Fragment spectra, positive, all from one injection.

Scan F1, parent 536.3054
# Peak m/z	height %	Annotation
219.1748	35.96	C15H23O+
201.1638	40.77	C15H21+
159.1169	29.61	C12H15+
119.0856	27.32	C9H11+
111.0804	100.00	C7H11O+
95.0855	32.81	C7H11+
93.0699	29.59	C7H9+
89.0597	45.80	C4H9O2+
83.0492	38.87	C5H7O+
81.0700	29.42	C6H9+
Call: Likely formula C25H42O11 ([M+NH4]+, ion C25H46NO11+). Confidence 0.91. It comes off at 5.2 min.

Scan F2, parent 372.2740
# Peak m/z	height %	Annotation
372.2745	100.00	C20H38NO5+ (precursor)
169.1586	11.90	C11H21O+
151.1480	22.75	C11H19+
133.0858	27.83
109.1011	19.07	C8H13+
95.0854	66.70	C7H11+
89.0597	60.30
85.0285	34.74	C4H5O2+
81.0700	27.73	C6H9+
60.0812	15.72	C3H10N+
Call: CAR 13:1;O, C20H37NO5, [M+H]+; acylcarnitine by its class-specific fragments. It comes off at 5.2 min.

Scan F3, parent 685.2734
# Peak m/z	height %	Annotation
505.3025	11.29
357.1475	18.54
233.0692	11.79
207.0540	10.26
177.1124	13.71
133.0859	47.85
95.0856	10.22	C7H11+
89.0597	100.00
87.0440	25.83	C4H7O2+
73.0285	9.85	C3H5O2+
Call: Ion C36H40F3N2O8+; neutral C36H39F3N2O8, RDBE 17; structure open. It comes off at 5.4 min.

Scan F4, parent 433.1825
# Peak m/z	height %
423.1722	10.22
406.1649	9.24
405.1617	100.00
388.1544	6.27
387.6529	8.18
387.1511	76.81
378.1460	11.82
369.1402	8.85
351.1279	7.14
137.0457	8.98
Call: Unknown. It comes off at 5.4 min.

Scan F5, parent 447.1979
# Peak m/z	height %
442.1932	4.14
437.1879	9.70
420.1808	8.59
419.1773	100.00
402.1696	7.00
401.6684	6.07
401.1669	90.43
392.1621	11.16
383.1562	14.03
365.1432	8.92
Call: Unknown. It comes off at 5.6 min.

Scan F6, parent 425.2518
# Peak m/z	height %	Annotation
425.2535	100.00	C21H38NaO7+ (precursor)
365.2312	48.49
365.1927	15.88	C18H30NaO6+
305.2090	28.78	C17H30NaO3+
121.1011	19.34	C9H13+
109.1010	15.41	C8H13+
107.0854	16.37	C8H11+
95.0854	22.41	C7H11+
93.0698	14.45	C7H9+
81.0699	22.33	C6H9+
Call: Likely formula C21H38O7 ([M+Na]+, ion C21H38NaO7+). Confidence 0.93. It comes off at 5.7 min.

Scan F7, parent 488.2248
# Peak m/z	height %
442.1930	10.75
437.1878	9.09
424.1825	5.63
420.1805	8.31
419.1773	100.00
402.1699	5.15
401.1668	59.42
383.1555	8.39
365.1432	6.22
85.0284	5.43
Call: No annotation. It comes off at 5.7 min.

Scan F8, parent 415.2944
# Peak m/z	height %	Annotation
415.2954	18.05	C25H39N2O3+ (precursor)
175.1481	100.00	C13H19+
147.1167	12.56	C11H15+
133.1011	29.69
119.0855	77.78	C9H11+
105.0698	20.37	C8H9+
95.0855	12.61	C7H11+
91.0541	14.06	C7H7+
89.0597	11.91
69.0702	14.71	C5H9+
Call: Tentative composition C25H39N2O3+. Confidence 0.81. It comes off at 5.7 min.

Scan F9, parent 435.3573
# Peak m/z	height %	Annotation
435.3580	100.00	C26H47N2O3+ (precursor)
417.3474	18.08	C26H45N2O2+
401.1670	11.95
348.2893	22.66	C22H38NO2+
280.2137	19.62	C16H28N2O2+•
278.2346	41.80	C17H30N2O+•
177.1637	10.82	C13H21+
138.1151	57.76
137.1073	17.57	C8H13N2+
85.0285	25.20	C4H5O2+
Call: Tentative composition C26H47N2O3+. Confidence 0.61. It comes off at 5.7 min.

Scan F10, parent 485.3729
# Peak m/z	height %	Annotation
485.3738	100.00	C30H49N2O3+ (precursor)
467.3641	39.26	C30H47N2O2+
449.3526	58.06	C30H45N2O+
431.3423	66.94	C30H43N2+
177.1385	55.27	C11H17N2+
119.0854	20.81	C9H11+
95.0854	21.22	C7H11+
85.0285	84.42	C4H5O2+
81.0699	21.67	C6H9+
60.0811	22.22	C3H10N+
Call: Likely formula C30H48N2O3 ([M+H]+, ion C30H49N2O3+). Confidence 0.92. It comes off at 5.7 min.
Chance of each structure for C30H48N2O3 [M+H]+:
  0.13 Cc1nc(C)c(CCC(C)C2CCC3C4C(O)CC5CC(O)CCC5(C)C4CC(O)C23C)nc1C (in silico)
  0.87 something else

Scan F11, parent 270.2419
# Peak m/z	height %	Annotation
252.2319	31.74	C16H30NO+
151.1481	16.10
123.1168	13.09	C9H15+
109.1011	60.35	C8H13+
95.0855	100.00	C7H11+
88.0757	44.07
83.0856	22.44	C6H11+
81.0700	37.23	C6H9+
69.0701	13.40	C5H9+
67.0545	20.70	C5H7+
Call: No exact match. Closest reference: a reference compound, CCCCCCCCCCCCCC(=O)CN ([M+H]+ 242.2478), shifted by +27.9949 (+CO). 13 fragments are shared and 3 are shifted. So [M+H]+ of C16H31NO2. The link is tentative. It comes off at 5.8 min.

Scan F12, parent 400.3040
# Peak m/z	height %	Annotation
400.3052	100.00	C22H42NO5+ (precursor)
183.1746	14.44	C12H23O+
123.1168	24.48	C9H15+
109.1012	60.64	C8H13+
95.0855	66.41	C7H11+
85.0285	28.47	C4H5O2+
83.0857	24.67	C6H11+
81.0700	33.98	C6H9+
67.0545	17.16	C5H7+
60.0812	16.70	C3H10N+
Call: Level 3: CAR 15:1;O | C22H41NO5 | [M+H]+. It comes off at 5.8 min.

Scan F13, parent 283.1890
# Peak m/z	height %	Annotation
283.1883	36.28	C16H27O4+ (precursor)
195.1378	100.00	C12H19O2+
151.1480	12.23	C11H19+
149.1324	15.21	C11H17+
139.0753	13.55	C8H11O2+
135.0803	12.45	C9H11O+
133.0858	12.82
109.1011	22.60	C8H13+
89.0597	31.20
57.0703	11.24	C4H9+
Call: Likely formula C16H26O4 ([M+H]+, ion C16H27O4+). Confidence 0.93. It comes off at 5.8 min.

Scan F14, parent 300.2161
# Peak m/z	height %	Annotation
283.1886	55.86
240.2320	73.32
195.1378	100.00	C12H19O2+
184.2058	70.28	C12H26N+
133.0858	41.99
116.0705	86.79	C5H10NO2+
109.1011	23.48	C8H13+
95.0854	22.43	C7H11+
89.0597	76.41
69.0702	21.94	C5H9+
Call: Ion formula C16H30NO4+; adduct and structure open. Confidence 0.91. It comes off at 5.9 min.

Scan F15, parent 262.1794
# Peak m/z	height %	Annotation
262.1797	100.00	C16H24NO2+ (precursor)
245.1729	3.36
244.1694	51.32	C16H22NO+
229.1456	3.83
95.0856	1.66
81.0704	1.57
69.0701	1.73
57.0703	2.02
Call: Likely formula C16H23NO2 ([M+H]+, ion C16H24NO2+). Confidence 0.88. It comes off at 5.9 min.

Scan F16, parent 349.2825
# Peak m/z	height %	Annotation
349.2825	100.00	C19H38N2NaO2+ (precursor)
212.2370	1.91	C14H30N+
211.1693	3.28	C13H23O2+
152.1515	2.47
151.1481	9.33	C11H19+
109.1011	6.94	C8H13+
96.0887	3.14
95.0855	17.64	C7H11+
81.0700	7.39	C6H9+
67.0545	3.70	C5H7+
Call: Likely formula C19H38N2O2 ([M+Na]+, ion C19H38N2NaO2+). Another ion of the same compound would help confirm this. Confidence 0.91. It comes off at 5.9 min.

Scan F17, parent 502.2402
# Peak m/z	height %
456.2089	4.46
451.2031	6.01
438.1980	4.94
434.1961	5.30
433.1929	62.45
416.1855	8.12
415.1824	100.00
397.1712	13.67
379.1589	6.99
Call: Unknown. It comes off at 6.1 min.

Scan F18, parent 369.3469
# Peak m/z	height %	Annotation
369.3475	57.42	C22H45N2O2+ (precursor)
311.2761	5.90
310.2730	62.60	C19H36NO2+
104.1069	4.37	C5H14NO+
100.0756	100.00	C5H10NO+
85.0284	33.98	C4H5O2+
83.0492	18.81	C5H7O+
60.0811	6.26	C3H10N+
Call: Ion formula C22H45N2O2+; adduct and structure open. Confidence 0.93. It comes off at 6.2 min.

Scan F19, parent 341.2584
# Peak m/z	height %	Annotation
341.2589	100.00	C22H33N2O+ (precursor)
286.1986	1.69
285.1955	21.24	C18H25N2O+
229.1336	4.27	C14H17N2O+
153.1020	0.64
135.0916	3.78	C8H11N2+
57.0703	4.68	C4H9+
Call: Ion formula C22H33N2O+; adduct and structure open. Confidence 0.92. It comes off at 6.6 min.
Chance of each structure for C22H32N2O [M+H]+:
  0.13 CC(C)(C)c1cc(-c2cnc3n2CCCCC3)cc(C(C)(C)C)c1O
  0.06 4-(4-amino-2,5-dimethylanilino)-2,6-ditert-butylphenol, Cc1cc(Nc2cc(C(C)(C)C)c(O)c(C(C)(C)C)c2)c(C)cc1N
  0.81 something else

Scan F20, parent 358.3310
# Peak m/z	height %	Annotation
341.3244	11.29
340.3210	100.00	C21H42NO2+
322.3100	30.57	C21H40NO+
292.2991	6.74	C20H38N+
130.0862	8.94	C6H12NO2+
112.0756	5.31	C6H10NO+
98.0600	4.67	C5H8NO+
95.0854	6.41	C7H11+
88.0757	6.18	C4H10NO+
81.0700	5.51	C6H9+
Call: Likely formula C21H43NO3 ([M+H]+, ion C21H44NO3+). Confidence 0.93. It comes off at 6.7 min.

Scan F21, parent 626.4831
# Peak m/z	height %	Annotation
327.2008	21.62	C14H31O8+
177.1122	14.18	C8H17O4+
133.0858	59.52
121.0647	8.49	C8H9O+
89.0597	100.00	C4H9O2+
87.0441	20.36	C4H7O2+
85.1013	7.06	C6H13+
73.0286	9.97	C3H5O2+
71.0857	14.38	C5H11+
57.0703	8.15	C4H9+
Call: Tentative composition C32H68NO10+. Confidence 0.60. It comes off at 6.8 min.

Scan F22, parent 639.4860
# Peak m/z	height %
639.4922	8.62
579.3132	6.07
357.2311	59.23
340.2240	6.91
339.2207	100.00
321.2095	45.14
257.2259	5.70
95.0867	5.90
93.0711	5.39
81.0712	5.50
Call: Not annotated. It comes off at 6.8 min.

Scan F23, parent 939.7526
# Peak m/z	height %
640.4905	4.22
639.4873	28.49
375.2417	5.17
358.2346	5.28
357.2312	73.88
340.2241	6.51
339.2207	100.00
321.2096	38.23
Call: Not annotated. It comes off at 6.8 min.

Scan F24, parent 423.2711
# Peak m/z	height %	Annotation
423.2720	44.04	C22H40NaO6+ (precursor)
407.3369	17.40
239.1487	15.87	C10H23O6+
141.0157	75.88	C4H6NaO4+
133.0858	50.39
89.0597	100.00
85.1012	20.68	C6H13+
85.0285	37.70	C4H5O2+
71.0858	28.32	C5H11+
57.0703	29.71	C4H9+
Call: Likely formula C22H40O6 ([M+Na]+, ion C22H40NaO6+). Confidence 0.97. It comes off at 6.9 min.

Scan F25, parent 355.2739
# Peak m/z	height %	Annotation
355.2749	100.00	C23H35N2O+ (precursor)
300.2147	2.44
299.2111	29.32	C19H27N2O+
243.1489	5.57	C15H19N2O+
149.1073	7.12	C9H13N2+
95.0854	1.30	C7H11+
89.0597	1.27
81.0700	1.20	C6H9+
73.0286	0.91
57.0703	7.09	C4H9+
Call: Likely formula C23H34N2O ([M+H]+, ion C23H35N2O+). Confidence 0.93. It comes off at 7.0 min.

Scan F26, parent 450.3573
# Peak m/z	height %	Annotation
450.3575	100.00
144.1019	7.54	C7H14NO2+
137.1325	15.14	C10H17+
123.1169	17.22	C9H15+
109.1012	23.60	C8H13+
95.0855	33.62	C7H11+
85.0285	59.91	C4H5O2+
81.0700	74.61	C6H9+
69.0702	70.95	C5H9+
60.0812	27.64	C3H10N+
Call: Level 3: CAR 20:3 | C27H47NO4 | [M+H]+. It comes off at 7.1 min.

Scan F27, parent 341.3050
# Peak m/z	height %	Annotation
265.2522	73.73	C18H33O+
247.2417	58.06	C18H31+
135.1167	69.87	C10H15+
121.1011	78.03	C9H13+
97.1011	77.25	C7H13+
95.0855	100.00	C7H11+
83.0856	90.72	C6H11+
81.0700	90.43	C6H9+
69.0701	89.70	C5H9+
57.0703	59.86	C4H9+
Call: Ion formula C21H41O3+; adduct and structure open. Confidence 1.00. It comes off at 7.1 min.

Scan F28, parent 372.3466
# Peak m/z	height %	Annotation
355.3400	12.57
354.3365	100.00	C22H44NO2+
336.3254	31.62	C22H42NO+
335.3139	6.42
306.3147	7.78	C21H40N+
130.0862	10.53	C6H12NO2+
112.0756	6.30	C6H10NO+
95.0854	7.37	C7H11+
89.0596	8.36
88.0756	6.35	C4H10NO+
Call: Likely formula C22H45NO3 ([M+H]+, ion C22H46NO3+). Confidence 0.97. It comes off at 7.2 min.

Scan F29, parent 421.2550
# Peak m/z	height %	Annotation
421.2557	100.00	C22H38NaO6+ (precursor)
361.2344	38.40	C20H34NaO4+
227.2007	69.97	C14H27O2+
135.1166	8.13	C10H15+
121.1012	6.15	C9H13+
109.1012	7.44	C8H13+
95.0854	15.47	C7H11+
93.0697	7.11	C7H9+
81.0700	12.50	C6H9+
67.0545	8.84	C5H7+
Call: Likely formula C22H38O6 ([M+Na]+, ion C22H38NaO6+). Confidence 0.96. It comes off at 7.3 min.

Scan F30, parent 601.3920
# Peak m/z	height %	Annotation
601.3917	100.00	C30H58NaO10+ (precursor)
345.3155	6.43
135.1165	6.92	C10H15+
133.0859	13.05
121.1012	5.86	C9H13+
109.1012	7.56	C8H13+
95.0855	10.63	C7H11+
89.0597	23.84	C4H9O2+
87.0441	8.50	C4H7O2+
81.0700	9.65	C6H9+
Call: Likely formula C30H58O10 ([M+Na]+, ion C30H58NaO10+). Another ion of the same compound would help confirm this. Confidence 0.91. It comes off at 7.6 min.

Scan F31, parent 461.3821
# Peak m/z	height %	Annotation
312.2981	7.52
311.2939	100.00	C20H39O2+
263.2734	13.55
133.0855	13.26
123.1170	14.00	C9H15+
109.1012	17.91	C8H13+
95.0855	27.34	C7H11+
89.0599	15.49
81.0701	18.66	C6H9+
67.0546	6.48	C5H7+
Call: Likely formula C26H52O6 ([M+H]+, ion C26H53O6+). Confidence 0.98. It comes off at 8.7 min.
Chance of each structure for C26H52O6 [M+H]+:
  0.42 2-[2-[2-(2-hydroxyethoxy)ethoxy]ethoxy]ethyl octadecanoate, CCCCCCCCCCCCCCCCCC(=O)OCCOCCOCCOCCO
  0.58 something else

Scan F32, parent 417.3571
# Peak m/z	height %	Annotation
312.2973	10.93
311.2936	100.00	C20H39O2+
133.0860	4.05
89.0598	5.31
57.0703	4.07	C4H9+
Call: Likely formula C24H48O5 ([M+H]+, ion C24H49O5+). Confidence 0.99. It comes off at 8.7 min.
Chance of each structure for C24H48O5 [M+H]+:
  0.50 2-[2-(2-hydroxyethoxy)ethoxy]ethyl octadecanoate, CCCCCCCCCCCCCCCCCC(=O)OCCOCCOCCO
  0.19 2-[2-(2-hydroxyethoxy)ethoxy]ethyl 16-methylheptadecanoate, CC(C)CCCCCCCCCCCCCCC(=O)OCCOCCOCCO
  0.31 something else

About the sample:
Organism: Homo sapiens
Acquired on: Q Exactive
Study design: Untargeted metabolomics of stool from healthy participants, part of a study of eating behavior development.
Material: stool
Extract: ethanol-water (9:1)
Clinical group: healthy
Method: C18 RP-UHPLC, Q Exactive, positive mode
Study: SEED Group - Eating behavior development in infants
Keywords: Metabolomics
